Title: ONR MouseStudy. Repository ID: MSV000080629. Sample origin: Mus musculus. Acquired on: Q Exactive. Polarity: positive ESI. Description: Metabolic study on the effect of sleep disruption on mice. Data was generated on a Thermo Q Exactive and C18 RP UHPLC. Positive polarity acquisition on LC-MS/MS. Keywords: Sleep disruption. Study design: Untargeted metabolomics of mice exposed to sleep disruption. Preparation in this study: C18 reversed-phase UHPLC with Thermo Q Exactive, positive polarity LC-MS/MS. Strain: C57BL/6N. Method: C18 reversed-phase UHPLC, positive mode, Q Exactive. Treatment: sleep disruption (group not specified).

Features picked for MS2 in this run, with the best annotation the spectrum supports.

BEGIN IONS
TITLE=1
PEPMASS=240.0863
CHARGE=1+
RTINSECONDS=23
55.0547 9 C4H7+
58.0656 5 C3H8N+
72.0810 3
83.0493 5 C5H7O+
84.0808 8 C5H10N+
98.0964 4
101.0597 21 C5H9O2+
109.0760 6
111.0441 4 C6H7O2+
112.0394 4 C5H6NO2+
136.0757 3
140.0342 100 C6H6NO3+
141.0377 6
194.0811 5 C10H12NO3+
196.0968 3
224.0900 4
240.0865 20 precursor
END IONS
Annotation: Composition C11H14NO5+; not identified further.

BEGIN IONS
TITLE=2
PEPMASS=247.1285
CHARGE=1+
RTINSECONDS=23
69.0702 4
70.0654 6 C4H8N+
72.0811 16 C4H10N+
83.0493 4
84.0446 7 C4H6NO+
84.0809 15 C5H10N+
86.0602 6 C4H8NO+
86.0966 100 C5H12N+
87.0998 6
90.0551 4
98.0601 12 C5H8NO+
102.0550 5 C4H8NO2+
110.0601 5 C6H8NO+
113.0597 4 C6H9O2+
116.0706 4
118.0862 6 C5H12NO2+
126.0551 5 C6H8NO2+
128.0706 4 C6H10NO2+
129.1023 8 C6H13N2O+
130.0499 6 C5H8NO3+
130.0862 7 C6H12NO2+
132.0291 6 C4H6NO4+
136.0621 7
142.0861 4
169.0971 6 C8H13N2O2+
183.1129 8 C9H15N2O2+
184.0969 10 C9H14NO3+
194.0812 8 C10H12NO3+
200.0923 4 C9H14NO4+
201.1233 13 C9H17N2O3+
202.1077 20 C9H16NO4+
211.1077 7 C10H15N2O3+
228.1382 4
229.1179 6 C10H17N2O4+
230.1028 8 C10H16NO5+
247.1297 7 precursor
END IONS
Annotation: Ion C10H19N2O5+, likely [M+H]+ of C10H18N2O5; structure open.

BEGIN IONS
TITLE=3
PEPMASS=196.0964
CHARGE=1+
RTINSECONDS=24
55.0548 4 C4H7+
70.0655 7 C4H8N+
72.0810 4 C4H10N+
80.0496 7 C5H6N+
81.0338 5 C5H5O+
84.0445 4 C4H6NO+
84.0809 14 C5H10N+
86.0966 5
87.0442 54 C4H7O2+
94.0650 4 C6H8N+
96.0445 16 C5H6NO+
101.0598 10 C5H9O2+
110.0601 65 C6H8NO+
111.0634 4
122.0601 10 C7H8NO+
124.0757 6 C7H10NO+
125.0708 7
126.0218 12
136.0757 5 C8H10NO+
137.0458 6
137.0596 9 C8H9O2+
144.9973 4
150.0551 12 C8H8NO2+
150.0912 5 C9H12NO+
151.0403 4
151.0610 6
152.0708 11 C8H10NO2+
153.0545 5 C8H9O3+
154.0864 5 C8H12NO2+
168.0654 10 C8H10NO3+
172.9922 5
178.0491 6
178.0855 5 C10H12NO2+
179.0817 14
180.0652 7 C9H10NO3+
196.0967 100 precursor
END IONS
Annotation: Composition C10H14NO3+; not identified further.

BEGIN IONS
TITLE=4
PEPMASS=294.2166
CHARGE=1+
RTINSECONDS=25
69.0338 6 C4H5O+
72.0810 61 C4H10N+
81.0337 4
83.0492 3
84.0445 7 C4H6NO+
84.0809 13 C5H10N+
86.0965 5 C5H12N+
88.0394 13 C3H6NO2+
98.0600 5 C5H8NO+
107.0491 9 C7H7O+
111.0440 9 C6H7O2+
126.0549 19 C6H8NO2+
129.0547 4
130.0862 5 C6H12NO2+
132.1020 3
138.0549 65 C7H8NO2+
139.0584 6
144.0655 14
144.1019 13 C7H14NO2+
149.0597 4 C9H9O2+
168.0655 15
186.0759 12
189.0756 4
206.1176 100 C12H16NO2+
207.1212 12
223.1442 14 C12H19N2O2+
230.1388 6
231.0870 3
247.1076 5
248.1490 4
258.1333 4
276.1073 6
276.1435 7
277.1905 30 C16H25N2O2+
278.1938 7
294.2162 40 precursor
END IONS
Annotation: Ion C16H28N3O2+, likely [M+H]+ of C16H27N3O2; structure open.
Possible structures for C16H27N3O2 [M+H]+ (probability): NCCCCNCCCNC(=O)CCc1ccc(O)cc1 (in silico) (0.17) | NCCCNCCCCNC(=O)CCc1ccc(O)cc1 (in silico) (0.05) | other (0.78)

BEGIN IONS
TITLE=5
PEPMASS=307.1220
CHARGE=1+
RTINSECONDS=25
70.0654 3
72.0811 3
84.0809 9 C5H10N+
86.0965 3
122.0713 43 C6H8N3+
144.0478 40 C6H10NOS+
164.0819 100 C8H10N3O+
165.0857 9
307.1251 11 precursor
END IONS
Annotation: Ion C14H19N4O2S+, likely [M]+ of C14H19N4O2S; structure open.
Possible structures for C14H19N4O2S [M]+ (probability): CC(=O)Nc1nc(C)ncc1C[n+]1csc(CCO)c1C (in silico) (0.20) | CC(=O)OCCc1sc[n+](Cc2cnc(C)nc2N)c1C (0.09) | CC(=O)Nc1ccc(C[n+]2csc(CCO)c2C)c(N)n1 (0.03) | other (0.68)

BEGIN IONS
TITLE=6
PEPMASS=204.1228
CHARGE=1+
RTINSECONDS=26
60.0449 3
84.0446 4
84.0809 5 C5H10N+
86.0602 6 C4H8NO+
86.0965 50 C5H12N+
87.0998 3
88.0394 13 C3H6NO2+
98.0965 12 C6H12N+
112.1121 10 C7H14N+
126.0549 5 C6H8NO2+
138.0549 3
140.0705 7 C7H10NO2+
140.1070 9 C8H14NO+
144.0655 3
144.1019 15 C7H14NO2+
158.1177 100 C8H16NO2+
159.1214 9
168.0651 4
204.1227 13 precursor
END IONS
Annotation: Composition C9H18NO4+; not identified further.

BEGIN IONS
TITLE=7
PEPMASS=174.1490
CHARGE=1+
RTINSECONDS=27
55.9350 2
56.9654 2
58.0656 7 C3H8N+
59.0734 4
60.0561 2
60.0813 24 C3H10N+
69.0339 2 C4H5O+
69.0703 4 C5H9+
70.0655 4 C4H8N+
71.0494 2 C4H7O+
72.0811 2 C4H10N+
73.0650 2 C4H9O+
83.0495 2 C5H7O+
84.0444 2 C4H6NO+
84.0809 4 C5H10N+
85.0286 5 C4H5O2+
86.0966 5 C5H12N+
88.9684 2
97.0649 2 C6H9O+
100.0756 3 C5H10NO+
105.9348 3
111.0441 3
114.0550 2
115.0391 2
116.0708 2 C5H10NO2+
122.0193 2
123.9452 3
128.0706 9
128.1071 2 C7H14NO+
128.9508 7
146.9612 5
150.0145 3
155.0706 1
156.0649 2
158.0602 2
174.1490 100 precursor
END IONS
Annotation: Composition C9H20NO2+; not identified further.

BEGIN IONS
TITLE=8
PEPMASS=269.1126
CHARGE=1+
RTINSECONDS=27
60.0449 77 C2H6NO+
70.0655 73 C4H8N+
72.0811 24 C4H10N+
81.0336 24 C5H5O+
84.0809 79 C5H10N+
86.0965 18 C5H12N+
98.0237 20 C4H4NO2+
108.0444 36 C6H6NO+
110.0714 27
116.0706 31 C5H10NO2+
120.0806 20 C8H10N+
127.0866 43 C6H11N2O+
136.0758 100 C8H10NO+
138.0186 34 C6H4NO3+
152.0571 21 C7H8N2O2+•
152.0708 60 C8H10NO2+
155.0816 25 C7H11N2O2+
160.0760 24 C10H10NO+
165.0548 53 C9H9O3+
178.0862 19 C10H12NO2+
182.0812 99 C9H12NO3+
188.0703 22 C11H10NO2+
195.0760 23 C9H11N2O3+
203.9716 42
206.0805 19 C11H12NO3+
211.1441 46
216.0656 19 C12H10NO3+
223.1071 36 C11H15N2O3+
224.0561 33 C10H10NO5+
224.0904 30 C11H14NO4+
234.0754 29 C12H12NO4+
234.9539 26
251.1031 25 C12H15N2O4+
252.0857 47 C12H14NO5+
253.1540 29
269.1135 90 precursor
END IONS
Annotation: Composition C12H17N2O5+; not identified further.
